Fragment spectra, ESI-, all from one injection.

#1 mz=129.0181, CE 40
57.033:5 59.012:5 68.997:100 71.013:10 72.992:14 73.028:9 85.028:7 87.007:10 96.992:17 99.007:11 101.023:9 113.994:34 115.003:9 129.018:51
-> Ion formula C5H5O4-; adduct and structure open. Eluted at 0.4 min.
Peaks:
  129.018 = C5H5O4- precursor
  115.003 = C4H3O4-
  113.994 = C4H2O4-•
  101.023 = C4H5O3-
  99.007 = C4H3O3-
  96.992 = C4HO3-
  87.007 = C3H3O3-
  85.028 = C4H5O2-
  73.028 = C3H5O2-
  72.992 = C2HO3-
  71.013 = C3H3O2-
  68.997 = C3HO2-
  59.012 = C2H3O2-
  57.033 = C3H5O-

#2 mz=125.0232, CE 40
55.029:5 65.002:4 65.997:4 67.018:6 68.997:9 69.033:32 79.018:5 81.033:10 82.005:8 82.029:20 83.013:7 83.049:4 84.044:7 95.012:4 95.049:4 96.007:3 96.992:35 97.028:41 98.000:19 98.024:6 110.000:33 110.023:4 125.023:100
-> Ion formula C6H5O3-; adduct and structure open. Eluted at 0.4 min.
Peaks:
  125.023 = C6H5O3- precursor
  98.000 = C4H2O3-•
  97.028 = C5H5O2-
  96.992 = C4HO3-
  95.012 = C5H3O2-
  83.013 = C4H3O2-
  82.005 = C4H2O2-•
  81.033 = C5H5O-
  79.018 = C5H3O-
  69.033 = C4H5O-
  68.997 = C3HO2-
  67.018 = C4H3O-
  65.002 = C4HO-

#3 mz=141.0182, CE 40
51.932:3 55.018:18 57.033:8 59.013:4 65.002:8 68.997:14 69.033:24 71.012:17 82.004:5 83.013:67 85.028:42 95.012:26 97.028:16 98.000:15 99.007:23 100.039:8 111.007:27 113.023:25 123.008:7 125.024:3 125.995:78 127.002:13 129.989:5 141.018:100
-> Ion formula C6H5O4-; adduct and structure open. Eluted at 0.4 min.
Peaks:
  141.018 = C6H5O4- precursor
  127.002 = C5H3O4-
  113.023 = C5H5O3-
  111.007 = C5H3O3-
  99.007 = C4H3O3-
  98.000 = C4H2O3-•
  97.028 = C5H5O2-
  95.012 = C5H3O2-
  85.028 = C4H5O2-
  83.013 = C4H3O2-
  71.012 = C3H3O2-
  69.033 = C4H5O-
  68.997 = C3HO2-
  59.013 = C2H3O2-
  57.033 = C3H5O-

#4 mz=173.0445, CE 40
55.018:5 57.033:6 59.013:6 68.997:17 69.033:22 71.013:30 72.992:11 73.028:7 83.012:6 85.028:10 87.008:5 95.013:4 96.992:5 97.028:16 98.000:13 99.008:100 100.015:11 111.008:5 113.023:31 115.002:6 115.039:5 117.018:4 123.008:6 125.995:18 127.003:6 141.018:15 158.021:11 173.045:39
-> Tentative composition C7H9O5-. Eluted at 0.4 min.
Peaks:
  173.045 = C7H9O5- precursor
  158.021 = C6H6O5-•
  141.018 = C6H5O4-
  127.003 = C5H3O4-
  117.018 = C4H5O4-
  115.039 = C5H7O3-
  115.002 = C4H3O4-
  113.023 = C5H5O3-
  111.008 = C5H3O3-
  99.008 = C4H3O3-
  98.000 = C4H2O3-•
  97.028 = C5H5O2-
  96.992 = C4HO3-
  95.013 = C5H3O2-
  87.008 = C3H3O3-
  85.028 = C4H5O2-
  83.012 = C4H3O2-
  73.028 = C3H5O2-
  72.992 = C2HO3-
  71.013 = C3H3O2-
  69.033 = C4H5O-
  68.997 = C3HO2-
  59.013 = C2H3O2-
  57.033 = C3H5O-
  55.018 = C3H3O-

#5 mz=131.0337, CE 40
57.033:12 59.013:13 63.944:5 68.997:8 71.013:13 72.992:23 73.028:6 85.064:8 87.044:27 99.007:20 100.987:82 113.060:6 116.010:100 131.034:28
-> Ion formula C5H7O4-; adduct and structure open. Eluted at 0.5 min.
Peaks:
  131.034 = C5H7O4- precursor
  100.987 = C3HO4-
  99.007 = C4H3O3-
  87.044 = C4H7O2-
  72.992 = C2HO3-
  71.013 = C3H3O2-
  68.997 = C3HO2-
  59.013 = C2H3O2-
  57.033 = C3H5O-

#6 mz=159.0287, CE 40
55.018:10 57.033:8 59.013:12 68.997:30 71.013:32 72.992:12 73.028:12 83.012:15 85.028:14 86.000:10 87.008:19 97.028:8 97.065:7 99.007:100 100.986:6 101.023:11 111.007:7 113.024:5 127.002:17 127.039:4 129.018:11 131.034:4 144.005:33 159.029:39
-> Ion formula C6H7O5-; adduct and structure open. Eluted at 0.5 min.
Peaks:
  159.029 = C6H7O5- precursor
  144.005 = C5H4O5-•
  131.034 = C5H7O4-
  129.018 = C5H5O4-
  127.002 = C5H3O4-
  113.024 = C5H5O3-
  111.007 = C5H3O3-
  101.023 = C4H5O3-
  100.986 = C3HO4-
  99.007 = C4H3O3-
  97.028 = C5H5O2-
  87.008 = C3H3O3-
  85.028 = C4H5O2-
  83.012 = C4H3O2-
  73.028 = C3H5O2-
  72.992 = C2HO3-
  71.013 = C3H3O2-
  68.997 = C3HO2-
  59.013 = C2H3O2-
  57.033 = C3H5O-
  55.018 = C3H3O-

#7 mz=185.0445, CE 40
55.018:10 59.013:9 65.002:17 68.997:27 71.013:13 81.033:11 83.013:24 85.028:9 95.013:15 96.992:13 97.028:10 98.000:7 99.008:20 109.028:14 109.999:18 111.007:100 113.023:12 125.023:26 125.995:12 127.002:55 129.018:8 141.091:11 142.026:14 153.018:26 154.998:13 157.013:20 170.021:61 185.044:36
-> Tentative composition C8H9O5-. Eluted at 0.5 min.
Peaks:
  185.044 = C8H9O5- precursor
  170.021 = C7H6O5-•
  157.013 = C6H5O5-
  153.018 = C7H5O4-
  142.026 = C6H6O4-•
  129.018 = C5H5O4-
  127.002 = C5H3O4-
  125.023 = C6H5O3-
  113.023 = C5H5O3-
  111.007 = C5H3O3-
  109.028 = C6H5O2-
  99.008 = C4H3O3-
  97.028 = C5H5O2-
  96.992 = C4HO3-
  95.013 = C5H3O2-
  85.028 = C4H5O2-
  83.013 = C4H3O2-
  81.033 = C5H5O-
  71.013 = C3H3O2-
  68.997 = C3HO2-
  65.002 = C4HO-
  59.013 = C2H3O2-
  55.018 = C3H3O-

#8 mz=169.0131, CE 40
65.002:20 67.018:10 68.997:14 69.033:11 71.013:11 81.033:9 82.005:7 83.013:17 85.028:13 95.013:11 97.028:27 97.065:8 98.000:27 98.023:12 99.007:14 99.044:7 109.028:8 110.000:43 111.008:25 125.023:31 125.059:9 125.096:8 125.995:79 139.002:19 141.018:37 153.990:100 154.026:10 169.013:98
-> Ion formula C7H5O5-; adduct and structure open. Eluted at 0.5 min.
Peaks:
  169.013 = C7H5O5- precursor
  141.018 = C6H5O4-
  125.023 = C6H5O3-
  111.008 = C5H3O3-
  99.007 = C4H3O3-
  98.000 = C4H2O3-•
  97.028 = C5H5O2-
  95.013 = C5H3O2-
  85.028 = C4H5O2-
  83.013 = C4H3O2-
  81.033 = C5H5O-
  71.013 = C3H3O2-
  69.033 = C4H5O-
  68.997 = C3HO2-
  67.018 = C4H3O-
  65.002 = C4HO-

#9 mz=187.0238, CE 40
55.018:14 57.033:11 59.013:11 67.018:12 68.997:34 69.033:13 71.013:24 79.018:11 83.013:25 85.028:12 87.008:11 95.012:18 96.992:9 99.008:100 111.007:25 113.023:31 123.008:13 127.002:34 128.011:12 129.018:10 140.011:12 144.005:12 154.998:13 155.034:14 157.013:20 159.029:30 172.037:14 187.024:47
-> Ion formula C7H7O6-; adduct and structure open. Eluted at 0.5 min.
Peaks:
  187.024 = C7H7O6- precursor
  159.029 = C6H7O5-
  157.013 = C6H5O5-
  144.005 = C5H4O5-•
  140.011 = C6H4O4-•
  129.018 = C5H5O4-
  128.011 = C5H4O4-•
  127.002 = C5H3O4-
  113.023 = C5H5O3-
  111.007 = C5H3O3-
  99.008 = C4H3O3-
  96.992 = C4HO3-
  95.012 = C5H3O2-
  87.008 = C3H3O3-
  85.028 = C4H5O2-
  83.013 = C4H3O2-
  79.018 = C5H3O-
  71.013 = C3H3O2-
  69.033 = C4H5O-
  68.997 = C3HO2-
  67.018 = C4H3O-
  59.013 = C2H3O2-
  57.033 = C3H5O-
  55.018 = C3H3O-

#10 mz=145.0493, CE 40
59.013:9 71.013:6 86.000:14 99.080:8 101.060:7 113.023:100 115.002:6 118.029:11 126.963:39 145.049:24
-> Ion formula C6H9O4-; adduct and structure open. Eluted at 0.5 min.
Peaks:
  145.049 = C6H9O4- precursor
  115.002 = C4H3O4-
  113.023 = C5H5O3-
  101.060 = C5H9O2-
  71.013 = C3H3O2-
  59.013 = C2H3O2-

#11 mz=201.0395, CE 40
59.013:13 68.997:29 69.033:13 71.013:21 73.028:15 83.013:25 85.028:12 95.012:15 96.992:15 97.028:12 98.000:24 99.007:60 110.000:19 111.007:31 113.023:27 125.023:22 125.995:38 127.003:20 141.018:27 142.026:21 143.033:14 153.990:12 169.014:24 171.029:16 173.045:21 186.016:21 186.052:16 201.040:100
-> Tentative composition C8H9O6-. Eluted at 0.5 min.
Peaks:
  201.040 = C8H9O6- precursor
  186.016 = C7H6O6-•
  173.045 = C7H9O5-
  171.029 = C7H7O5-
  169.014 = C7H5O5-
  143.033 = C6H7O4-
  142.026 = C6H6O4-•
  141.018 = C6H5O4-
  127.003 = C5H3O4-
  125.023 = C6H5O3-
  113.023 = C5H5O3-
  111.007 = C5H3O3-
  99.007 = C4H3O3-
  98.000 = C4H2O3-•
  97.028 = C5H5O2-
  96.992 = C4HO3-
  95.012 = C5H3O2-
  85.028 = C4H5O2-
  83.013 = C4H3O2-
  73.028 = C3H5O2-
  71.013 = C3H3O2-
  69.033 = C4H5O-
  68.997 = C3HO2-
  59.013 = C2H3O2-

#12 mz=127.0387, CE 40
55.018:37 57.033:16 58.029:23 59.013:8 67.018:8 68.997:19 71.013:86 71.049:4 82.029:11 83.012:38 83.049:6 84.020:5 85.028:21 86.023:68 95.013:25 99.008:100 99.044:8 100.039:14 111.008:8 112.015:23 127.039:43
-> Ion formula C6H7O3-; adduct and structure open. Eluted at 0.5 min.
Peaks:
  127.039 = C6H7O3- precursor
  112.015 = C5H4O3-•
  111.008 = C5H3O3-
  99.044 = C5H7O2-
  99.008 = C4H3O3-
  95.013 = C5H3O2-
  85.028 = C4H5O2-
  83.049 = C5H7O-
  83.012 = C4H3O2-
  71.049 = C4H7O-
  71.013 = C3H3O2-
  68.997 = C3HO2-
  67.018 = C4H3O-
  59.013 = C2H3O2-
  57.033 = C3H5O-
  55.018 = C3H3O-

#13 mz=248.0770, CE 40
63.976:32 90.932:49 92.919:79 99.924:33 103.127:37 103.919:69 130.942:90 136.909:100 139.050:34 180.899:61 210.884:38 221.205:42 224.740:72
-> No annotation. Eluted at 0.6 min.

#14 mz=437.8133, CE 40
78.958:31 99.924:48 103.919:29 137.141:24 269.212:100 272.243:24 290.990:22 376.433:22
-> No confident match or formula. Eluted at 0.7 min.

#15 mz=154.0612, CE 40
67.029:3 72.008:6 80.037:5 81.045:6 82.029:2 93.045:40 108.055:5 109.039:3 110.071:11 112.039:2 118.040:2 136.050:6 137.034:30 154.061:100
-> [M-H]- of histidine (C6H9N3O2); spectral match. NC(Cc1cnc[nH]1)C(=O)O Stereochemistry is not determined. Eluted at 1.2 min.
Peaks:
  154.061 = C6H8N3O2- precursor
  137.034 = C6H5N2O2-
  136.050 = C6H6N3O-
  118.040 = C6H4N3-
  110.071 = C5H8N3-
  109.039 = C5H5N2O-
  108.055 = C5H6N3-
  93.045 = C5H5N2-
  81.045 = C4H5N2-
  80.037 = C4H4N2-•
  72.008 = C2H2NO2-
  67.029 = C3H3N2-

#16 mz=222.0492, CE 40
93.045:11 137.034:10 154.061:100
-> Ion formula C7H9N3NaO4-; adduct and structure open. Another ion of the same compound would help confirm this. Eluted at 1.2 min.
Peaks:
  154.061 = C6H8N3O2-
  137.034 = C6H5N2O2-
  93.045 = C5H5N2-

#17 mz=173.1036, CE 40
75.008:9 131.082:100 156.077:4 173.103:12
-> Putatively Arginine (C6H14N4O2, [M-H]-): N=C(N)NCCCC(N)C(=O)O No standard was run, so an isomer is possible. Eluted at 1.2 min.
Peaks:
  173.103 = C6H13N4O2- precursor
  156.077 = C6H10N3O2-
  131.082 = C5H11N2O2-

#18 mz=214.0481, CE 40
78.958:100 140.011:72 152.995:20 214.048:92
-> Ion formula C5H13NO6P-; adduct and structure open. Eluted at 1.3 min.
Peaks:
  214.048 = C5H13NO6P- precursor
  152.995 = C3H6O5P-
  140.011 = C2H7NO4P-
  78.958 = O3P-

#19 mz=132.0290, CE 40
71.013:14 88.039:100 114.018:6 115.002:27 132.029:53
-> Ion formula C4H6NO4-; adduct and structure open. Eluted at 1.3 min.
Peaks:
  132.029 = C4H6NO4- precursor
  115.002 = C4H3O4-
  114.018 = C4H4NO3-
  88.039 = C3H6NO2-
  71.013 = C3H3O2-

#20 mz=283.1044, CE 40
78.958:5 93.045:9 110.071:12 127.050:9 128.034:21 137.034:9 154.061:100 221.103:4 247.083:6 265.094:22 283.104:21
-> Ion formula C11H15N4O5-; adduct and structure open. Eluted at 1.3 min.
Peaks:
  283.104 = C11H15N4O5- precursor
  265.094 = C11H13N4O4-
  247.083 = C11H11N4O3-
  221.103 = C10H13N4O2-
  154.061 = C6H8N3O2-
  137.034 = C6H5N2O2-
  128.034 = C5H6NO3-
  127.050 = C5H7N2O2-
  110.071 = C5H8N3-
  93.045 = C5H5N2-

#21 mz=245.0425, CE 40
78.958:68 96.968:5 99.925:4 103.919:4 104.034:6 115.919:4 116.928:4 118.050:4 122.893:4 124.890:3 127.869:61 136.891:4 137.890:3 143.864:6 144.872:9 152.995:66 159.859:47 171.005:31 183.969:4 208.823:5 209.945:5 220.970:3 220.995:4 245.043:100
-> Ion formula C6H14O8P-; adduct and structure open. Eluted at 1.3 min.
Peaks:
  245.043 = C6H14O8P- precursor
  171.005 = C3H8O6P-
  152.995 = C3H6O5P-
  96.968 = H2O4P-
  78.958 = O3P-

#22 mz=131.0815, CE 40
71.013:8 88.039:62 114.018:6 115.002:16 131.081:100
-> Ion C5H11N2O2-, likely [M-H]- of C5H12N2O2; structure open. Likely class: Carboxylic acids and derivatives. Eluted at 1.3 min.
Peaks:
  131.081 = C5H11N2O2- precursor
  88.039 = C3H6NO2-
  71.013 = C3H3O2-
Structure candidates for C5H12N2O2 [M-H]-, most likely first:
  0.46 2-(1-aminoethylamino)propanoic acid, CC(N)NC(C)C(=O)O
  0.10 2,4-diaminopentanoic acid, CC(N)CC(N)C(=O)O
  0.05 Ornithine, NCCCC(N)C(=O)O
  0.39 not listed

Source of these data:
Sample origin: Edwardsiella tarda
Instrument: Agilent 6470A
Material: Bacterial cells
Time: 5 h
Treatment: control (no arginine)
Strain: ATCC 15947
Medium: M9 minimal medium
Sample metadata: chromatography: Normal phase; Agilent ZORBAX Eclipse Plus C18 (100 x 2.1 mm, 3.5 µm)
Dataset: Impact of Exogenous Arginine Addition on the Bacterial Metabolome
